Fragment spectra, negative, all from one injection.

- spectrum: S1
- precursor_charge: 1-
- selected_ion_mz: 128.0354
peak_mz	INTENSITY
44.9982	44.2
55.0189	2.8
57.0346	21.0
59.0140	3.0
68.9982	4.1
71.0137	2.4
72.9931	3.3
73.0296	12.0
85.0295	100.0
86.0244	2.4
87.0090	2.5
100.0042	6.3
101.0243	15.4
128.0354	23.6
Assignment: The ion is C5H6NO3-. Confidence 1.00. Elutes at 0.9 min. CE 30.
Peaks:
- 128.0354: C5H6NO3- precursor
- 101.0243: C4H5O3- (loss of HCN)
- 100.0042: C3H2NO3- (loss of C2H4)
- 85.0295: C4H5O2- (loss of HNCO)
- 73.0296: C3H5O2- (loss of C2HNO)
- 68.9982: C3HO2- (loss of C2H5NO)
- 57.0346: C3H5O- (loss of C2HNO2)
- 44.9982: CHO2- (loss of C4H5NO)

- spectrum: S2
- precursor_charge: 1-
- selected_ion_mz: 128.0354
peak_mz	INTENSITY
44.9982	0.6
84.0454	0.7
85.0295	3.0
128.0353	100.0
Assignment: The ion is C5H6NO3-. Confidence 1.00. Elutes at 0.9 min. CE 30.
Peaks:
- 128.0353: C5H6NO3- precursor
- 85.0295: C4H5O2- (loss of HNCO)
- 84.0454: C4H6NO- (loss of CO2)
- 44.9982: CHO2- (loss of C4H5NO)

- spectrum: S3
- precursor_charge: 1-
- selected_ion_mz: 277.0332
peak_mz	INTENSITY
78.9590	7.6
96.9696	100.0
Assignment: The ion is C6H14O10P-. Likely class: Organic phosphoric acids and derivatives. Confidence 0.96. Elutes at 0.9 min. CE 30.
Peaks:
- 96.9696: H2O4P- (loss of C6H12O6)
- 78.9590: O3P- (loss of C6H14O7)
Ranked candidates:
- 0.30 Xylitol 5-phosphate, O=P(O)(O)OCC(O)C(O)C(O)CO as [M+HCOO]-
- 0.11 O=P(O)(O)OC(O)C(O)C(O)C(O)C(O)CO as [M-H]-
- 0.59 other

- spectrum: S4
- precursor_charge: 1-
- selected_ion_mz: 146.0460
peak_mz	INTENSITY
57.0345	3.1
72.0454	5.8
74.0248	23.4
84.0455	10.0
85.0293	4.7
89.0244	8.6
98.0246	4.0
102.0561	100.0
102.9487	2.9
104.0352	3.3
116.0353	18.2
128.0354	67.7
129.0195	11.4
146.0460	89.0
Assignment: Tentative: glutamic acid (C5H9NO4, [M-H]-), NC(CCC(=O)O)C(=O)O, or a close isomer. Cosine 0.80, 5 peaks. Elutes at 0.9 min. CE 30.
Peaks:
- 146.0460: C5H8NO4- precursor
- 128.0354: C5H6NO3- (loss of H2O)
- 102.0561: C4H8NO2- (loss of CO2)
- 85.0293: C4H5O2- (loss of CH3NO2)
- 74.0248: C2H4NO2- (loss of C3H4O2)

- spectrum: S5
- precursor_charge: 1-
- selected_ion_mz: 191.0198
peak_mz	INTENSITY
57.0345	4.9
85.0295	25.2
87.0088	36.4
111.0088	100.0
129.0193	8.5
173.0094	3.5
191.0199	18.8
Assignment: Neutral formula C6H8O7 ([M-H]-); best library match Citric acid, SMILES C(=O)(O)CC(O)(CC(=O)O)C(=O)O. Elutes at 0.9 min. CE 30.
Peaks:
- 191.0199: C6H7O7- precursor
- 173.0094: C6H5O6- (loss of H2O)
- 129.0193: C5H5O4- (loss of CH2O3)
- 111.0088: C5H3O3- (loss of CH4O4)
- 87.0088: C3H3O3- (loss of C3H4O4)
- 85.0295: C4H5O2- (loss of C2H2O5)
- 57.0345: C3H5O- (loss of C3H2O6)

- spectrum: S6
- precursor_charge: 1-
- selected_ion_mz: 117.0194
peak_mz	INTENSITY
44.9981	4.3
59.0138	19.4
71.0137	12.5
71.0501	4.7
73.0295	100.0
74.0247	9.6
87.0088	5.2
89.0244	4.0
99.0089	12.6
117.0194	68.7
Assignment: The ion is C4H5O4-. Confidence 1.00. Elutes at 0.9 min. CE 30.
Peaks:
- 117.0194: C4H5O4- precursor
- 99.0089: C4H3O3- (loss of H2O)
- 87.0088: C3H3O3- (loss of CH2O)
- 73.0295: C3H5O2- (loss of CO2)
- 71.0137: C3H3O2- (loss of CH2O2)
- 59.0138: C2H3O2- (loss of C2H2O2)
- 44.9981: CHO2- (loss of C3H4O2)

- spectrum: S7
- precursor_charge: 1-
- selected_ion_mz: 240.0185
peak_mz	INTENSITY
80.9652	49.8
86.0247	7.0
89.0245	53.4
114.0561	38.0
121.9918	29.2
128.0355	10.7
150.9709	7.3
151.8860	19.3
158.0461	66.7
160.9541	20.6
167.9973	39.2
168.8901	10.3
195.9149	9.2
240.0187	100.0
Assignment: Ion C6H10NO7S-, likely [M-H]- of C6H11NO7S; structure open. Confidence 0.96. Elutes at 0.9 min. CE 30.
Peaks:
- 240.0187: C6H10NO7S- precursor
- 167.9973: C3H6NO5S- (loss of C3H4O2)
- 160.9541: C4HO5S- (loss of C2H9NO2)
- 158.0461: C6H8NO4- (loss of H2O3S)
- 150.9709: C3H3O5S- (loss of C3H7NO2)
- 128.0355: C5H6NO3- (loss of CH4O4S)
- 121.9918: C2H4NO3S- (loss of C4H6O4)
- 114.0561: C5H8NO2- (loss of CH2O5S)
- 89.0245: C3H5O3- (loss of C3H5NO4S)
- 86.0247: C3H4NO2- (loss of C3H6O5S)
- 80.9652: HO3S- (loss of C6H9NO4)
Ranked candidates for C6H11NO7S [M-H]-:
- 0.14 CC(O)C(=O)NC(CS(=O)(=O)O)C(=O)O (in silico)
- 0.07 CC(OC(=O)C(N)CS(=O)(=O)O)C(=O)O (in silico)
- 0.79 other

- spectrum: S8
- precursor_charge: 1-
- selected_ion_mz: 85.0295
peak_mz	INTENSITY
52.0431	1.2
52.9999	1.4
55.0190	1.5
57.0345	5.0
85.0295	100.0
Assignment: Ion C4H5O2-, likely [M-H]- of C4H6O2; structure open. Confidence 0.98. Elutes at 1.0 min. CE 30.
Peaks:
- 85.0295: C4H5O2- precursor
- 57.0345: C3H5O- (loss of CO)
- 55.0190: C3H3O- (loss of CH2O)
Ranked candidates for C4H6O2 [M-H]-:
- 0.22 Methacrylic acid, C=C(C)C(=O)O
- 0.12 5-oxabicyclo[2.1.0]pentan-1-ol, OC12CCC1O2
- 0.07 Cyclopropane carboxylic acid, O=C(O)C1CC1
- 0.59 other

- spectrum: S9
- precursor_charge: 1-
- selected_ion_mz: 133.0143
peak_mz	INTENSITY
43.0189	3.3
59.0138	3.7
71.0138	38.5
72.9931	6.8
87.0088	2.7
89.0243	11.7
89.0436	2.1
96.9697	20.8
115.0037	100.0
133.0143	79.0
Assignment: C4H6O5, seen as [M-H]-. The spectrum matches Malic acid, OC(=O)C(O)CC(=O)O (MSI level 2). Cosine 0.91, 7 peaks. Elutes at 0.9 min. CE 30.
Peaks:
- 133.0143: C4H5O5- precursor
- 115.0037: C4H3O4- (loss of H2O)
- 89.0243: C3H5O3- (loss of CO2)
- 87.0088: C3H3O3- (loss of CH2O2)
- 72.9931: C2HO3- (loss of C2H4O2)
- 71.0138: C3H3O2- (loss of CH2O3)
- 59.0138: C2H3O2- acetate or sugar cross-ring ion
- 43.0189: C2H3O- (loss of C2H2O4)

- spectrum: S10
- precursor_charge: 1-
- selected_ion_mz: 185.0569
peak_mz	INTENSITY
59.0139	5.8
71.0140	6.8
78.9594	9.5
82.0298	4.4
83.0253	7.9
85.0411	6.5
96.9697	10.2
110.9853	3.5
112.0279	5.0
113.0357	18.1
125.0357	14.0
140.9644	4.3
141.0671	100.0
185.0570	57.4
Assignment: The ion is C7H9N2O4-. Confidence 1.00. Elutes at 0.8 min. CE 30.
Peaks:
- 185.0570: C7H9N2O4- precursor
- 141.0671: C6H9N2O2- (loss of CO2)
- 125.0357: C5H5N2O2- (loss of C2H4O2)
- 113.0357: C4H5N2O2- (loss of C3H4O2)
- 85.0411: C3H5N2O- (loss of C4H4O3)
- 83.0253: C3H3N2O- (loss of C4H6O3)
- 82.0298: C4H4NO- (loss of C3H5NO3)
- 71.0140: C3H3O2- (loss of C4H6N2O2)
- 59.0139: C2H3O2- (loss of C5H6N2O2)

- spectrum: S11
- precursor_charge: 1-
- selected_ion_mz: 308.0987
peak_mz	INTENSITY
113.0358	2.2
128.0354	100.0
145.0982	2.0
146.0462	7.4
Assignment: Ion C11H18NO9-, likely [M-H]- of C11H19NO9; structure open. Confidence 0.94. Elutes at 0.9 min. CE 30.
Peaks:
- 146.0462: C5H8NO4- (loss of C6H10O5)
- 128.0354: C5H6NO3- (loss of C6H12O6)
Ranked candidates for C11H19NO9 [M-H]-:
- 0.10 NC(CCC(=O)OC1OC(CO)C(O)C(O)C1O)C(=O)O
- 0.06 NC(CCC(=O)OC(C=O)C(O)C(O)C(O)CO)C(=O)O
- 0.03 NC(CCC(=O)O)C(=O)OCC(=O)C(O)C(O)C(O)CO
- 0.81 other

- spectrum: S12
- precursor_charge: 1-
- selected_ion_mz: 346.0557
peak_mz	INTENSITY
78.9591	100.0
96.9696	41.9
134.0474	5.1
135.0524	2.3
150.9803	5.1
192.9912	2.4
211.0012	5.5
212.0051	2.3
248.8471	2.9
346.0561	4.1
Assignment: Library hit: adenosine 5'-monophosphate; C10H14N5O7P; [M-H]-; Nc1ncnc2c1ncn2C1OC(COP(=O)(O)O)C(O)C1O. The spectrum does not separate it from 2'-Deoxyguanosine 5'-monophosphate (Nc1nc(=O)c2ncn(C3CC(O)C(COP(=O)(O)O)O3)c2[nH]1). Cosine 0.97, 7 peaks. Elutes at 0.9 min. CE 30.
Peaks:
- 346.0561: C10H13N5O7P- precursor
- 211.0012: C5H8O7P- (loss of C5H5N5)
- 150.9803: C3H4O5P- (loss of C7H9N5O2)
- 134.0474: C5H4N5-
- 96.9696: H2O4P-
- 78.9591: O3P-

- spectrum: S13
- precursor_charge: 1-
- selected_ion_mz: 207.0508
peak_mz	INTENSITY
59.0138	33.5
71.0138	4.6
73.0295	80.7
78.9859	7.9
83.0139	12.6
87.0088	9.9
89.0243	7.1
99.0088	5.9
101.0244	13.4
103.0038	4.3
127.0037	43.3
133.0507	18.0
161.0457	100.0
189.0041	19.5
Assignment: The ion is C7H11O7-. Confidence 1.00. Elutes at 1.0 min. CE 30.
Peaks:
- 161.0457: C6H9O5- (loss of CH2O2)
- 133.0507: C5H9O4- (loss of C2H2O3)
- 127.0037: C5H3O4- (loss of C2H8O3)
- 103.0038: C3H3O4- (loss of C4H8O3)
- 101.0244: C4H5O3- (loss of C3H6O4)
- 99.0088: C4H3O3- (loss of C3H8O4)
- 89.0243: C3H5O3- (loss of C4H6O4)
- 87.0088: C3H3O3- (loss of C4H8O4)
- 83.0139: C4H3O2- (loss of C3H8O5)
- 73.0295: C3H5O2- (loss of C4H6O5)
- 71.0138: C3H3O2- (loss of C4H8O5)
- 59.0138: C2H3O2- (loss of C5H8O5)

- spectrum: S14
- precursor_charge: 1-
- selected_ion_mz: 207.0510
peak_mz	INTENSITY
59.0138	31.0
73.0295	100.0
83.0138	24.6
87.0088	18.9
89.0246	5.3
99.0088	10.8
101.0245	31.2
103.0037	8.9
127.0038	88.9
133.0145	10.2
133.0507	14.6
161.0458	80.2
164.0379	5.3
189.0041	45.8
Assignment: The ion is C7H11O7-. Confidence 1.00. Elutes at 0.9 min. CE 30.
Peaks:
- 161.0458: C6H9O5- (loss of CH2O2)
- 133.0507: C5H9O4- (loss of C2H2O3)
- 133.0145: C4H5O5- (loss of C3H6O2)
- 127.0038: C5H3O4- (loss of C2H8O3)
- 103.0037: C3H3O4- (loss of C4H8O3)
- 101.0245: C4H5O3- (loss of C3H6O4)
- 99.0088: C4H3O3- (loss of C3H8O4)
- 89.0246: C3H5O3- (loss of C4H6O4)
- 87.0088: C3H3O3- (loss of C4H8O4)
- 83.0138: C4H3O2- (loss of C3H8O5)
- 73.0295: C3H5O2- (loss of C4H6O5)
- 59.0138: C2H3O2- (loss of C5H8O5)

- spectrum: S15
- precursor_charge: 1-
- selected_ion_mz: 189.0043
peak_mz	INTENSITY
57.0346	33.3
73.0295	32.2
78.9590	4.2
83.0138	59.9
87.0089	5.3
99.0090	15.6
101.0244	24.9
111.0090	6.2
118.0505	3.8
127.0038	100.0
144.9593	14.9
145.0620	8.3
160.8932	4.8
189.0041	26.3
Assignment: The ion is C6H5O7-. Likely class: Carboxylic acids and derivatives. Confidence 1.00. Elutes at 0.8 min. CE 30.
Peaks:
- 189.0041: C6H5O7- precursor
- 127.0038: C5H3O4- (loss of CH2O3)
- 111.0090: C5H3O3- (loss of CH2O4)
- 101.0244: C4H5O3- (loss of C2O4)
- 99.0090: C4H3O3- (loss of C2H2O4)
- 87.0089: C3H3O3- (loss of C3H2O4)
- 83.0138: C4H3O2- (loss of C2H2O5)
- 73.0295: C3H5O2- (loss of C3O5)
- 57.0346: C3H5O- (loss of C3O6)

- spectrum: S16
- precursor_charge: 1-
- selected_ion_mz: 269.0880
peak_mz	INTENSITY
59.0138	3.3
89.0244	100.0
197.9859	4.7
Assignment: The ion is C9H17O9-. Confidence 0.99. Elutes at 1.0 min. CE 30.
Peaks:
- 89.0244: C3H5O3- (loss of C6H12O6)

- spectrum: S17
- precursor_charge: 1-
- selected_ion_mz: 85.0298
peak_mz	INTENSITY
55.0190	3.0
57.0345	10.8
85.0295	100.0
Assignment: Ion C4H5O2-, likely [M-H]- of C4H6O2; structure open. Confidence 0.99. Elutes at 1.0 min. CE 30.
Peaks:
- 85.0295: C4H5O2- precursor
- 57.0345: C3H5O- (loss of CO)
- 55.0190: C3H3O- (loss of CH2O)
Ranked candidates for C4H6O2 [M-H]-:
- 0.33 Methacrylic acid, C=C(C)C(=O)O
- 0.14 Crotonic acid, CC=CC(=O)O
- 0.53 other

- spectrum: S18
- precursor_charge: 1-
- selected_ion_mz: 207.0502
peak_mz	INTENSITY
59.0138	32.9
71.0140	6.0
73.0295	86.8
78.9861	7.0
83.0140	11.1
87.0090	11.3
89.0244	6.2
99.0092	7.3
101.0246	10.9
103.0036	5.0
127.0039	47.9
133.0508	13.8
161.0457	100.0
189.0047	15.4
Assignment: The ion is C7H11O7-. Confidence 1.00. Elutes at 1.0 min. CE 30.
Peaks:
- 161.0457: C6H9O5- (loss of CH2O2)
- 133.0508: C5H9O4- (loss of C2H2O3)
- 127.0039: C5H3O4- (loss of C2H8O3)
- 103.0036: C3H3O4- (loss of C4H8O3)
- 101.0246: C4H5O3- (loss of C3H6O4)
- 99.0092: C4H3O3- (loss of C3H8O4)
- 89.0244: C3H5O3- (loss of C4H6O4)
- 87.0090: C3H3O3- (loss of C4H8O4)
- 83.0140: C4H3O2- (loss of C3H8O5)
- 73.0295: C3H5O2- (loss of C4H6O5)
- 71.0140: C3H3O2- (loss of C4H8O5)
- 59.0138: C2H3O2- (loss of C5H8O5)

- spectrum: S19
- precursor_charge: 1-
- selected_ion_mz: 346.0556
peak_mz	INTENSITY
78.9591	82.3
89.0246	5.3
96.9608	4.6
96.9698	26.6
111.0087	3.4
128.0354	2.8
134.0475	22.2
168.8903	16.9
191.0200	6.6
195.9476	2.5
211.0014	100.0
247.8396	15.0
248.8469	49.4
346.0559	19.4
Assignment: The ion is C10H13N5O7P-. Confidence 0.97. Elutes at 0.8 min. CE 30.
Peaks:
- 346.0559: C10H13N5O7P- precursor
- 211.0014: C5H8O7P- (loss of C5H5N5)
- 134.0475: C5H4N5-
- 96.9698: H2O4P-
- 89.0246: C3H5O3-
- 78.9591: O3P-

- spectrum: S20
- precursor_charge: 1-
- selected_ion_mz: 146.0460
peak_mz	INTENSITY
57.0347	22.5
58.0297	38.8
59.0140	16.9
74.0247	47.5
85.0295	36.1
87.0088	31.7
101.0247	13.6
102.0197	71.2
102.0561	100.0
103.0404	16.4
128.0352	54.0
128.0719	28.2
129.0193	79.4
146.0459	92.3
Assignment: Ion C5H8NO4-, likely [M-H]- of C5H9NO4; structure open. Likely class: Carboxylic acids and derivatives. Confidence 0.96. Elutes at 0.9 min. CE 30.
Peaks:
- 146.0459: C5H8NO4- precursor
- 129.0193: C5H5O4- (loss of NH3)
- 128.0352: C5H6NO3- (loss of H2O)
- 103.0404: C4H7O3- (loss of HNCO)
- 102.0561: C4H8NO2- (loss of CO2)
- 102.0197: C3H4NO3- (loss of C2H4O)
- 101.0247: C4H5O3- (loss of CH3NO)
- 87.0088: C3H3O3- (loss of C2H5NO)
- 85.0295: C4H5O2- (loss of CH3NO2)
- 74.0247: C2H4NO2- (loss of C3H4O2)
- 59.0140: C2H3O2- (loss of C3H5NO2)
- 58.0297: C2H4NO- (loss of C3H4O3)
- 57.0347: C3H5O- (loss of C2H3NO3)
Ranked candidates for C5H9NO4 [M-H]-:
- 0.30 threo-beta-Methylaspartic acid, CC(C(=O)O)C(N)C(=O)O
- 0.09 glutamic acid, NC(CCC(=O)O)C(=O)O
- 0.06 4-amino-3-hydroxy-3-methyl-4-oxobutanoic acid, CC(O)(CC(=O)O)C(N)=O
- 0.06 2-hydroxyglutaramic acid, NC(=O)CCC(O)C(=O)O
- 0.49 other

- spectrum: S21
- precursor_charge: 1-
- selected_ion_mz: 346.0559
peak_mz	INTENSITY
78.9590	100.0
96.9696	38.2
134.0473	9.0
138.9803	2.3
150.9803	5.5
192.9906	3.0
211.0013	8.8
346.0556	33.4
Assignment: [M-H]- of adenosine 5'-monophosphate (C10H14N5O7P); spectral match. Nc1ncnc2c1ncn2C1OC(COP(=O)(O)O)C(O)C1O Could also be 3'-AMP (Nc1ncnc2c1ncn2C1OC(CO)C(OP(=O)(O)O)C1O). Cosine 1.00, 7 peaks. Elutes at 0.9 min. CE 30.
Peaks:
- 346.0556: C10H13N5O7P- precursor
- 211.0013: C5H8O7P- (loss of C5H5N5)
- 192.9906: C5H6O6P- (loss of C5H7N5O)
- 150.9803: C3H4O5P- (loss of C7H9N5O2)
- 138.9803: C2H4O5P-
- 134.0473: C5H4N5-
- 96.9696: H2O4P-
- 78.9590: O3P-

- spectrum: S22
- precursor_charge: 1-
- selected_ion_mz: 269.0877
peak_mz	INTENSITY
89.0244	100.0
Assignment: The ion is C9H17O9-. Confidence 0.99. Elutes at 0.8 min. CE 30.
Peaks:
- 89.0244: C3H5O3- (loss of C6H12O6)

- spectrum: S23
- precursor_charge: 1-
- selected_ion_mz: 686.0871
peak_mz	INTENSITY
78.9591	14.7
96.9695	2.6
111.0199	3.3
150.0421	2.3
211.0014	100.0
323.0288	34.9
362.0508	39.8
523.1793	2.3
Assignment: Not annotated. Elutes at 0.9 min. CE 30.

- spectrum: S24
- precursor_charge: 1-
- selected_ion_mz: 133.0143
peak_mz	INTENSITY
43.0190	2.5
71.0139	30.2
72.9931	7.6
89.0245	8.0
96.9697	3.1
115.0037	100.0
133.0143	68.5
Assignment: C4H6O5, seen as [M-H]-. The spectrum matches Malic acid, O=C(O)CC(O)C(=O)O (MSI level 2). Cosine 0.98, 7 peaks. Elutes at 0.8 min. CE 30.
Peaks:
- 133.0143: C4H5O5- precursor
- 115.0037: C4H3O4- (loss of H2O)
- 89.0245: C3H5O3- (loss of CO2)
- 72.9931: C2HO3- (loss of C2H4O2)
- 71.0139: C3H3O2- (loss of CH2O3)
- 43.0190: C2H3O- (loss of C2H2O4)

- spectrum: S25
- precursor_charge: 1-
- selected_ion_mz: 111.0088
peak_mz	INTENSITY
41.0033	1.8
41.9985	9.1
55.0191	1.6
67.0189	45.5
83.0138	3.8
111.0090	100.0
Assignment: The ion is C5H3O3-. Confidence 1.00. Elutes at 0.9 min. CE 30.
Peaks:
- 111.0090: C5H3O3- precursor
- 83.0138: C4H3O2- (loss of CO)
- 67.0189: C4H3O- (loss of CO2)

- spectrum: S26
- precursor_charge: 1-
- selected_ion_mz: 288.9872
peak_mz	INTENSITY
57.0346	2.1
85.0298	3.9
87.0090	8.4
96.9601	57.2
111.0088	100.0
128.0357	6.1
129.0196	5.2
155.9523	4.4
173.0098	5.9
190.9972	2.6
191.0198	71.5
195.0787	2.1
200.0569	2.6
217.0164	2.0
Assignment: The ion is C6H9O11S-. Confidence 0.98. Elutes at 0.9 min. CE 30.
Peaks:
- 191.0198: C6H7O7- (loss of H2O4S)
- 129.0196: C5H5O4- (loss of CH4O7S)
- 111.0088: C5H3O3- (loss of CH6O8S)
- 96.9601: HO4S- (loss of C6H8O7)
- 87.0090: C3H3O3-

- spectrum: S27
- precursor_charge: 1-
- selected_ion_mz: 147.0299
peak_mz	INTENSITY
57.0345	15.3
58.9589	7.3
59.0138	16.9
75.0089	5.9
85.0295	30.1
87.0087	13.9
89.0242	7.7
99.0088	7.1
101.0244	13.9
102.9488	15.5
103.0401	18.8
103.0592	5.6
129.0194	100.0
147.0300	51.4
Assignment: The ion is C5H7O5-. Likely class: Fatty Acyls. Confidence 1.00. Elutes at 0.8 min. CE 30.
Peaks:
- 147.0300: C5H7O5- precursor
- 129.0194: C5H5O4- (loss of H2O)
- 103.0401: C4H7O3- (loss of CO2)
- 101.0244: C4H5O3- (loss of CH2O2)
- 99.0088: C4H3O3- (loss of CH4O2)
- 89.0242: C3H5O3- (loss of C2H2O2)
- 87.0087: C3H3O3- (loss of C2H4O2)
- 85.0295: C4H5O2- (loss of CH2O3)
- 75.0089: C2H3O3- (loss of C3H4O2)
- 59.0138: C2H3O2- (loss of C3H4O3)
- 57.0345: C3H5O- (loss of C2H2O4)

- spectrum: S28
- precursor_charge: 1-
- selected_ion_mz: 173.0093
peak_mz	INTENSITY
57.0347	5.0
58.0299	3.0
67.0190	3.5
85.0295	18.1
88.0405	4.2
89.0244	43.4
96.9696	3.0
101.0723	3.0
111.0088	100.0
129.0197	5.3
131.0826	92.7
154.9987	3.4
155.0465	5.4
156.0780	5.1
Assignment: Ion C6H5O6-, likely [M-H]- of C6H6O6; structure open. Confidence 0.91. Elutes at 0.9 min. CE 30.
Peaks:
- 129.0197: C5H5O4- (loss of CO2)
- 111.0088: C5H3O3- (loss of CH2O3)
- 89.0244: C3H5O3- (loss of C3O3)
- 85.0295: C4H5O2- (loss of C2O4)
- 57.0347: C3H5O- (loss of C3O5)
Ranked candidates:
- 0.06 4-hydroxy-2,6-dioxooxane-4-carboxylic acid, O=C1CC(O)(C(=O)O)CC(=O)O1 as [M-H]- (in silico)
- 0.06 5-oxooxolane-2,3-dicarboxylic acid, O=C1CC(C(=O)O)C(C(=O)O)O1 as [M-H]-
- 0.05 3-(carboxymethyl)-4-oxooxetane-2-carboxylic acid, O=C(O)CC1C(=O)OC1C(=O)O as [M-H]-
- 0.04 3,4-dihydroxyhexa-2,4-dienedioic acid, O=C(O)C=C(O)C(O)=CC(=O)O as [M-H]-
- 0.04 Citric acid, O=C(O)CC(O)(CC(=O)O)C(=O)O as [M-H-H2O]-
- 0.75 other

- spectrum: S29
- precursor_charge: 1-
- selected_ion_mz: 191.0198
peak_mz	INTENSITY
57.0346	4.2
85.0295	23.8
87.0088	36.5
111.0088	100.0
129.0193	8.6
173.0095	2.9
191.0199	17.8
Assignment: Level 2: Citric acid | C6H8O7 | [M-H]- | O=C(O)CC(O)(CC(=O)O)C(=O)O May be an in-source fragment of S26. Elutes at 0.9 min. CE 30.
Peaks:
- 191.0199: C6H7O7- precursor
- 173.0095: C6H5O6- (loss of H2O)
- 129.0193: C5H5O4- (loss of CH2O3)
- 111.0088: C5H3O3- (loss of CH4O4)
- 87.0088: C3H3O3- (loss of C3H4O4)
- 85.0295: C4H5O2- (loss of C2H2O5)
- 57.0346: C3H5O- (loss of C3H2O6)

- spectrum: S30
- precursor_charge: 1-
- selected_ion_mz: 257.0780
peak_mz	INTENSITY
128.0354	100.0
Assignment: The ion is C10H13N2O6-. Confidence 0.99. Elutes at 1.0 min. CE 30.
Peaks:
- 128.0354: C5H6NO3- (loss of C5H7NO3)

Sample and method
Source: Lacticaseibacillus casei
MS platform: Thermo Orbitrap Exploris 120
Preparation in this study: Cells grown overnight in MRS, treated with 1.5 mM H2O2 for 2 h at 37 C, washed, pelleted. UPLC (HSS T3 reversed phase) with Orbitrap Exploris 120, positive and negative modes, DDA.
Dose: 1.5 mM
Time: 2 hours
Treatment: hydrogen peroxide oxidative stress
Medium: MRS
Genotype: evolved strain
Method: negative ion mode, reversed phase
Material: bacterial cells
Study: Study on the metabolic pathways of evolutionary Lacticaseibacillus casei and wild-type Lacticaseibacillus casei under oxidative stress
